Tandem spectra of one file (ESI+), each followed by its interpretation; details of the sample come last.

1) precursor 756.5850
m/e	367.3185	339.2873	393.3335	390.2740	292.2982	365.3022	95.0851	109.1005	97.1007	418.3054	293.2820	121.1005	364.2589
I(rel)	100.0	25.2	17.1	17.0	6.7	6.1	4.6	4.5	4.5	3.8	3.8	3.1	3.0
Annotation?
Ion formula C43H83NO7P+; adduct and structure open. Estimated probability 0.98. RT 3723 s.
Peak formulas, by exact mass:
m/z 95.0851 C7H11+
m/z 97.1007 C7H13+
m/z 109.1005 C8H13+
m/z 292.2982 C20H38N+
m/z 339.2873 C21H39O3+
m/z 365.3022 C23H41O3+
m/z 367.3185 C23H43O3+
m/z 390.2740 C20H41NO4P+
m/z 393.3335 C25H45O3+

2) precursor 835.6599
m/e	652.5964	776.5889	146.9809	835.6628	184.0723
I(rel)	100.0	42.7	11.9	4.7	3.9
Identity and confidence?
[M+Na]+ of SM 42:2;O2, C47H93N2O6P. Estimated probability 0.94. RT 3724 s.
Peak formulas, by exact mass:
m/z 146.9809 C2H5NaO4P+
m/z 776.5889 C44H84NNaO6P+ loss of C3H9N
m/z 835.6628 precursor

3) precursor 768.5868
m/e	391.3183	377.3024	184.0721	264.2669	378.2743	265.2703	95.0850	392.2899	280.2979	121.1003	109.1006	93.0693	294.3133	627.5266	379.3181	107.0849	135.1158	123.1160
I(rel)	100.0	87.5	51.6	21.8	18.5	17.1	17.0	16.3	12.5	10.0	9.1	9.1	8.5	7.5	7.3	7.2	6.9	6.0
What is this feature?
Ion formula C44H83NO7P+; adduct and structure open. Class: Glycerophospholipids. Estimated probability 0.98. RT 3745 s.
Peak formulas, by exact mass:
m/z 93.0693 C7H9+
m/z 95.0850 C7H11+
m/z 107.0849 C8H11+
m/z 109.1006 C8H13+
m/z 121.1003 C9H13+
m/z 123.1160 C9H15+
m/z 135.1158 C10H15+
m/z 184.0721 C5H15NO4P+
m/z 264.2669 C18H34N+
m/z 280.2979 C19H38N+
m/z 294.3133 C20H40N+
m/z 377.3024 C24H41O3+
m/z 378.2743 C19H41NO4P+
m/z 379.3181 C24H43O3+
m/z 391.3183 C25H43O3+
m/z 392.2899 C20H43NO4P+

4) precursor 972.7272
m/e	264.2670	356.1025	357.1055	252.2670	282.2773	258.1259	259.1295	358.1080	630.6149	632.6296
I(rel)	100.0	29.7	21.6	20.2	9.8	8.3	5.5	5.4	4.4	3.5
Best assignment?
Ion C54H102NO13+, likely [M+H]+ of C54H101NO13; structure open. Class: Sphingolipids. Estimated probability 0.94. RT 3756 s.
Peak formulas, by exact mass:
m/z 252.2670 C17H34N+
m/z 258.1259 C19H16N+
m/z 264.2670 C18H34N+
m/z 282.2773 C18H36NO+
m/z 630.6149 C42H80NO2+

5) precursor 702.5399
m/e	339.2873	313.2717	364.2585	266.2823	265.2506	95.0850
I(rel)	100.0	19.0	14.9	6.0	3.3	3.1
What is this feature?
Ion C39H77NO7P+, likely [M+H]+ of C39H76NO7P; structure open. Class: Glycerophospholipids. Estimated probability 0.99. RT 3763 s.
Peak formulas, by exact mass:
m/z 266.2823 C18H36N+
m/z 313.2717 C19H37O3+
m/z 339.2873 C21H39O3+
m/z 364.2585 C18H39NO4P+

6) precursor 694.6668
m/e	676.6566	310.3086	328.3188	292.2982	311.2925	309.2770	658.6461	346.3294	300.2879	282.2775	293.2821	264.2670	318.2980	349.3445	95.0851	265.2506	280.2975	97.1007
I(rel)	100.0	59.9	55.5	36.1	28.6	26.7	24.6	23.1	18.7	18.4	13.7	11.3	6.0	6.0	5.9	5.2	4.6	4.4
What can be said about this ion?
Ion C44H88NO4+, likely [M+H]+ of C44H87NO4; structure open. Class: Sphingolipids. Estimated probability 0.96. RT 3781 s.
Peak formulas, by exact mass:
m/z 95.0851 C7H11+
m/z 97.1007 C7H13+
m/z 264.2670 C18H34N+
m/z 265.2506 C18H33O+
m/z 280.2975 C19H38N+
m/z 282.2775 C18H36NO+
m/z 292.2982 C20H38N+
m/z 293.2821 C20H37O+
m/z 300.2879 C18H38NO2+
m/z 309.2770 C20H37O2+
m/z 310.3086 C20H40NO+
m/z 311.2925 C20H39O2+
m/z 318.2980 C18H40NO3+
m/z 328.3188 C20H42NO2+
m/z 346.3294 C20H44NO3+
m/z 349.3445 C24H45O+
m/z 658.6461 C44H84NO2+ loss of 2 H2O
m/z 676.6566 C44H86NO3+ loss of H2O

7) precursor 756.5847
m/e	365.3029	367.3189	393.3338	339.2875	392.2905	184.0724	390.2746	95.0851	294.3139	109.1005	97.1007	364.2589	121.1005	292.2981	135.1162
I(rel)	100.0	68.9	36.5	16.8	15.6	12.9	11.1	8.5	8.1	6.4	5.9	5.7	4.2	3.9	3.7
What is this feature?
Ion formula C43H83NO7P+; adduct and structure open. Class: Glycerophospholipids. Estimated probability 1.00. RT 3783 s.
Peak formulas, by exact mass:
m/z 95.0851 C7H11+
m/z 97.1007 C7H13+
m/z 109.1005 C8H13+
m/z 121.1005 C9H13+
m/z 184.0724 C5H15NO4P+
m/z 294.3139 C20H40N+
m/z 339.2875 C21H39O3+
m/z 364.2589 C18H39NO4P+
m/z 365.3029 C23H41O3+
m/z 367.3189 C23H43O3+
m/z 393.3338 C25H45O3+

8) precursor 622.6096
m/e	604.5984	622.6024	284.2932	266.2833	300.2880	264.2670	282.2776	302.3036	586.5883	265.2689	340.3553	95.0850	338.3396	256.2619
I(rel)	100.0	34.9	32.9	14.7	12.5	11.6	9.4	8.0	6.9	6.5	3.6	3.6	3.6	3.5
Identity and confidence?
Ion C40H80NO3+, likely [M+H]+ of C40H79NO3; structure open. Class: Sphingolipids. Estimated probability 0.97. RT 3788 s.
Peak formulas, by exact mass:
m/z 264.2670 C18H34N+
m/z 266.2833 C18H36N+
m/z 282.2776 C18H36NO+
m/z 284.2932 C18H38NO+
m/z 300.2880 C18H38NO2+
m/z 302.3036 C18H40NO2+
m/z 586.5883 C40H76NO+ loss of 2 H2O
m/z 604.5984 C40H78NO2+ loss of H2O
m/z 622.6024 precursor

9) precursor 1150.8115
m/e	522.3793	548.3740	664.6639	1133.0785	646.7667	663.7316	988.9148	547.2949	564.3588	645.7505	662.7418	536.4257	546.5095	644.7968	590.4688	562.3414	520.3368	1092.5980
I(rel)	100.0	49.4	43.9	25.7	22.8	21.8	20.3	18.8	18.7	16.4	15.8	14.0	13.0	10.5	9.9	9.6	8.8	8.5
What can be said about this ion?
No annotation. RT 3793 s.

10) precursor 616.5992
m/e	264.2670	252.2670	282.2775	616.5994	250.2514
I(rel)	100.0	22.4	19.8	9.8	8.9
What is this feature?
Ion formula C41H78NO2+; adduct and structure open. Class: Sphingolipids. Estimated probability 0.99. RT 3798 s.
Peak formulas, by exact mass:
m/z 250.2514 C17H32N+
m/z 252.2670 C17H34N+
m/z 264.2670 C18H34N+
m/z 282.2775 C18H36NO+
m/z 616.5994 precursor

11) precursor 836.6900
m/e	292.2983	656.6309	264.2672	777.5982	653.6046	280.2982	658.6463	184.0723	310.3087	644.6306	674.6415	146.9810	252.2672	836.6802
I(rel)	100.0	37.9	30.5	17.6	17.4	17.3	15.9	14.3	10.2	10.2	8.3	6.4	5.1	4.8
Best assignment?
HexCer 44:3;O2, C50H93NO8, [M+H]+; hexosylceramide by its class-specific fragments. Only the total of carbons and double bonds is known. RT 3799 s.
Peak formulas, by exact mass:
m/z 252.2672 C17H34N+
m/z 264.2672 C18H34N+
m/z 280.2982 C19H38N+
m/z 292.2983 C20H38N+
m/z 310.3087 C20H40NO+
m/z 644.6306 C43H82NO2+
m/z 653.6046 C41H81O5+
m/z 656.6309 C44H82NO2+
m/z 658.6463 C44H84NO2+
m/z 674.6415 C44H84NO3+

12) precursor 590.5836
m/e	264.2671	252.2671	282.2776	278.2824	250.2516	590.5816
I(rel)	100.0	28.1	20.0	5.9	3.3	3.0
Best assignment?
Cer 18:1;O2/21:0, C39H77NO3, [M+H-H2O]+; ceramide by its class-specific fragments. Double-bond positions are not determined. RT 3802 s.
Peak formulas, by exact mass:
m/z 252.2671 C17H34N+
m/z 264.2671 C18H34N+
m/z 278.2824 C19H36N+
m/z 282.2776 C18H36NO+
m/z 590.5816 precursor

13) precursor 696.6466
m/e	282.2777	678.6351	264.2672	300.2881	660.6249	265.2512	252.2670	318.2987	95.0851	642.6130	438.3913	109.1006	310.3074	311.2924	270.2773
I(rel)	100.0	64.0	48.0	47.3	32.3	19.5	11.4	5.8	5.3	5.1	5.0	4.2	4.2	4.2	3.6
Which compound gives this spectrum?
Ion C43H86NO5+, likely [M+H]+ of C43H85NO5; structure open. Estimated probability 0.99. RT 3803 s.
Peak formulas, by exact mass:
m/z 95.0851 C7H11+
m/z 109.1006 C8H13+
m/z 252.2670 C17H34N+
m/z 264.2672 C18H34N+
m/z 265.2512 C18H33O+
m/z 282.2777 C18H36NO+
m/z 300.2881 C18H38NO2+
m/z 310.3074 C20H40NO+
m/z 311.2924 C20H39O2+
m/z 318.2987 C18H40NO3+
m/z 438.3913 C27H52NO3+
m/z 642.6130 C43H80NO2+ loss of 3 H2O
m/z 660.6249 C43H82NO3+ loss of 2 H2O
m/z 678.6351 C43H84NO4+ loss of H2O

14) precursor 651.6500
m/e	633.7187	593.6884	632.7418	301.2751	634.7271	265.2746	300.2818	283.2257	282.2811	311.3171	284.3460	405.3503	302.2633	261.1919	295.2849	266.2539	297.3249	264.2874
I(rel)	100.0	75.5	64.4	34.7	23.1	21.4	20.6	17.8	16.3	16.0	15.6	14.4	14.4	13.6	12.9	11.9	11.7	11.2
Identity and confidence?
No confident match or formula. RT 3808 s.

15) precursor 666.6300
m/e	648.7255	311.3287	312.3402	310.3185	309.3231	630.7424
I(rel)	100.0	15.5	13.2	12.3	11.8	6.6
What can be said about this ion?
Unknown. RT 3825 s.

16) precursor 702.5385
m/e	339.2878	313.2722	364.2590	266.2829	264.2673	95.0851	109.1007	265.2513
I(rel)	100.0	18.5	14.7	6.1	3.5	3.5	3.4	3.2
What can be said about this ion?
Ion C39H77NO7P+, likely [M+H]+ of C39H76NO7P; structure open. Class: Glycerophospholipids. Estimated probability 0.99. RT 3826 s.
Peak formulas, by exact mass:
m/z 266.2829 C18H36N+
m/z 313.2722 C19H37O3+
m/z 339.2878 C21H39O3+
m/z 364.2590 C18H39NO4P+

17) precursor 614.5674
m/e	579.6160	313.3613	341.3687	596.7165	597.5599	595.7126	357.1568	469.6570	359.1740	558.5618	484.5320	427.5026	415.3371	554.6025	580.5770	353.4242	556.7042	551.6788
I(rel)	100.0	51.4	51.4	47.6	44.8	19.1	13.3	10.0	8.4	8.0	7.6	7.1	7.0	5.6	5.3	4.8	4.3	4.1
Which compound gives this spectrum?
No annotation. RT 3832 s.

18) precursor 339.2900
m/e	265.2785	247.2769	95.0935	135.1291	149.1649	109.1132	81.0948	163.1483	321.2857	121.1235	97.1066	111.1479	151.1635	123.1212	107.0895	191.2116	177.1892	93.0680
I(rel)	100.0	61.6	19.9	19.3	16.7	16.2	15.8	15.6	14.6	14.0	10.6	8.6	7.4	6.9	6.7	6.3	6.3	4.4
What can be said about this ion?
Unassigned. RT 3833 s.

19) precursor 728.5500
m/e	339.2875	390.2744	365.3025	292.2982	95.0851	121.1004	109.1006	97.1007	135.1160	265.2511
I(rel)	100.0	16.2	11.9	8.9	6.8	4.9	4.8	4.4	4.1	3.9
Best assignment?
Ion C41H79NO7P+, likely [M+H]+ of C41H78NO7P; structure open. Estimated probability 0.97. RT 3833 s.
Peak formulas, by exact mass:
m/z 95.0851 C7H11+
m/z 97.1007 C7H13+
m/z 109.1006 C8H13+
m/z 121.1004 C9H13+
m/z 135.1160 C10H15+
m/z 292.2982 C20H38N+
m/z 339.2875 C21H39O3+
m/z 365.3025 C23H41O3+
m/z 390.2744 C20H41NO4P+

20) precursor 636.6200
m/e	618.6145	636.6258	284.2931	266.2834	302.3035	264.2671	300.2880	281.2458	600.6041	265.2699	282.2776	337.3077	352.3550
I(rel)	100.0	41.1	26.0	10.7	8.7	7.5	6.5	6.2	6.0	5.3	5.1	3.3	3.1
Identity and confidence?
No confident match or formula. RT 3844 s.

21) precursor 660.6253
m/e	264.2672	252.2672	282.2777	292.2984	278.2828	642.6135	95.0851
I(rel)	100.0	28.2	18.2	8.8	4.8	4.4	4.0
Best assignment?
[M+H]+ of Cer 18:1;O2/25:2, C43H81NO3 (rule-based lipid annotation). Double-bond positions are not determined. RT 3849 s.
Peak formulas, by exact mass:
m/z 252.2672 C17H34N+
m/z 264.2672 C18H34N+
m/z 278.2828 C19H36N+
m/z 282.2777 C18H36NO+
m/z 292.2984 C20H38N+
m/z 642.6135 C43H80NO2+ loss of H2O

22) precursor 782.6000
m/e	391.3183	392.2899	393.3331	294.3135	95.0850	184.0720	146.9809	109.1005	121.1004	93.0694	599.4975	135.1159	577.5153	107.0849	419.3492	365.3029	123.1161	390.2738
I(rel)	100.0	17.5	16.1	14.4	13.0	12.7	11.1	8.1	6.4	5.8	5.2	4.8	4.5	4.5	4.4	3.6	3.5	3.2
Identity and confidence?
Ion formula C45H85NO7P+; adduct and structure open. Class: Glycerophospholipids. Estimated probability 0.97. RT 3851 s.
Peak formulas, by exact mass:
m/z 93.0694 C7H9+
m/z 95.0850 C7H11+
m/z 107.0849 C8H11+
m/z 109.1005 C8H13+
m/z 121.1004 C9H13+
m/z 135.1159 C10H15+
m/z 184.0720 C5H15NO4P+
m/z 294.3135 C20H40N+
m/z 391.3183 C25H43O3+
m/z 392.2899 C20H43NO4P+
m/z 393.3331 C25H45O3+
m/z 419.3492 C27H47O3+
m/z 577.5153 C37H69O4+
m/z 599.4975 C39H67O4+

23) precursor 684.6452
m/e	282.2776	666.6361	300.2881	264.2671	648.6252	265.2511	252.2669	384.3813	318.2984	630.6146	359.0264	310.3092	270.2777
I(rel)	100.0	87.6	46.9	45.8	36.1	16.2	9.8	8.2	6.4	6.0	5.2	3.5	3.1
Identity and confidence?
Ion C42H86NO5+, likely [M+H]+ of C42H85NO5; structure open. Estimated probability 0.99. RT 3855 s.
Peak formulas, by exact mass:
m/z 252.2669 C17H34N+
m/z 264.2671 C18H34N+
m/z 265.2511 C18H33O+
m/z 282.2776 C18H36NO+
m/z 300.2881 C18H38NO2+
m/z 318.2984 C18H40NO3+
m/z 384.3813 C24H50NO2+
m/z 630.6146 C42H80NO2+ loss of 3 H2O
m/z 648.6252 C42H82NO3+ loss of 2 H2O
m/z 666.6361 C42H84NO4+ loss of H2O

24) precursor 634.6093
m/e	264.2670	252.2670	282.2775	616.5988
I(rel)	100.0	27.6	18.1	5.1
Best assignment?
Fragments are those of a ceramide. Mass fits Cer 18:1;O2/23:1, C41H79NO3, as [M+H]+. Double-bond positions are not determined. RT 3859 s.
Peak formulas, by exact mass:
m/z 252.2670 C17H34N+
m/z 264.2670 C18H34N+
m/z 282.2775 C18H36NO+
m/z 616.5988 C41H78NO2+ loss of H2O

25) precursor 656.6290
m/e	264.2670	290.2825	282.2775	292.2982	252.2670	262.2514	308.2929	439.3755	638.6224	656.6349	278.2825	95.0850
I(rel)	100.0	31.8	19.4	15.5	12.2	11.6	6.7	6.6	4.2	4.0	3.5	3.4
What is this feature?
Level 3: Cer 44:3;O2 | C44H83NO3 | [M+H-H2O]+. RT 3878 s.
Peak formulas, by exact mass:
m/z 252.2670 C17H34N+
m/z 262.2514 C18H32N+
m/z 264.2670 C18H34N+
m/z 282.2775 C18H36NO+
m/z 290.2825 C20H36N+
m/z 292.2982 C20H38N+
m/z 308.2929 C20H38NO+
m/z 638.6224 C44H80NO+ loss of H2O
m/z 656.6349 precursor

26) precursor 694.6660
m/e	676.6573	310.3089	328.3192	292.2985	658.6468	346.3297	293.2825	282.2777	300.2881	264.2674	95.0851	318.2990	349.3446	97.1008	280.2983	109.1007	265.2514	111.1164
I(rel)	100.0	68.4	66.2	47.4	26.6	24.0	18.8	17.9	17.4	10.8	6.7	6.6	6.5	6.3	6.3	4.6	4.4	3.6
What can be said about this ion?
Ion C44H88NO4+, likely [M+H]+ of C44H87NO4; structure open. Class: Sphingolipids. Estimated probability 0.96. RT 3890 s.
Peak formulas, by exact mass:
m/z 95.0851 C7H11+
m/z 97.1008 C7H13+
m/z 109.1007 C8H13+
m/z 264.2674 C18H34N+
m/z 265.2514 C18H33O+
m/z 280.2983 C19H38N+
m/z 282.2777 C18H36NO+
m/z 292.2985 C20H38N+
m/z 293.2825 C20H37O+
m/z 300.2881 C18H38NO2+
m/z 310.3089 C20H40NO+
m/z 318.2990 C18H40NO3+
m/z 328.3192 C20H42NO2+
m/z 346.3297 C20H44NO3+
m/z 349.3446 C24H45O+
m/z 658.6468 C44H84NO2+ loss of 2 H2O
m/z 676.6573 C44H86NO3+ loss of H2O

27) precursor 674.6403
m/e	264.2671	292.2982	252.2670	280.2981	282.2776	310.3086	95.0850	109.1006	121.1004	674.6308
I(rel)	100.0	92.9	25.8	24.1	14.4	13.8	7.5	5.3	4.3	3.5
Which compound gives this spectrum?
ceramide; Cer 44:3;O2; C44H83NO3; [M+H]+. RT 3891 s.
Peak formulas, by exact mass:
m/z 95.0850 C7H11+
m/z 109.1006 C8H13+
m/z 121.1004 C9H13+
m/z 252.2670 C17H34N+
m/z 264.2671 C18H34N+
m/z 280.2981 C19H38N+
m/z 282.2776 C18H36NO+
m/z 292.2982 C20H38N+
m/z 310.3086 C20H40NO+

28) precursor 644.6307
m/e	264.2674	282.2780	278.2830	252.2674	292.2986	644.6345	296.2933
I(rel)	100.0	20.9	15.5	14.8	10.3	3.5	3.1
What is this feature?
Ion formula C43H82NO2+; adduct and structure open. Class: Sphingolipids. Estimated probability 0.99. RT 3898 s.
Peak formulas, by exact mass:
m/z 252.2674 C17H34N+
m/z 264.2674 C18H34N+
m/z 278.2830 C19H36N+
m/z 282.2780 C18H36NO+
m/z 292.2986 C20H38N+
m/z 644.6345 precursor

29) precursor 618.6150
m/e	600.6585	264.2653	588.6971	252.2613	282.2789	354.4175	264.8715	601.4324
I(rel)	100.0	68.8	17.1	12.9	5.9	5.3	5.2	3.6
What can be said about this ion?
ceramide; Cer 18:1;O2/23:0; C41H81NO3; [M+H-H2O]+. RT 3902 s.
Peak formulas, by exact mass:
m/z 282.2789 C18H36NO+

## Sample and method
Source: Homo sapiens
MS platform: LTQ Orbitrap Velos
Material: primary human airway epithelial cells
Time: 48 h
Treatment: icMERS-CoV infection
Extract: MPLEx chloroform/methanol, lipid phase
Method: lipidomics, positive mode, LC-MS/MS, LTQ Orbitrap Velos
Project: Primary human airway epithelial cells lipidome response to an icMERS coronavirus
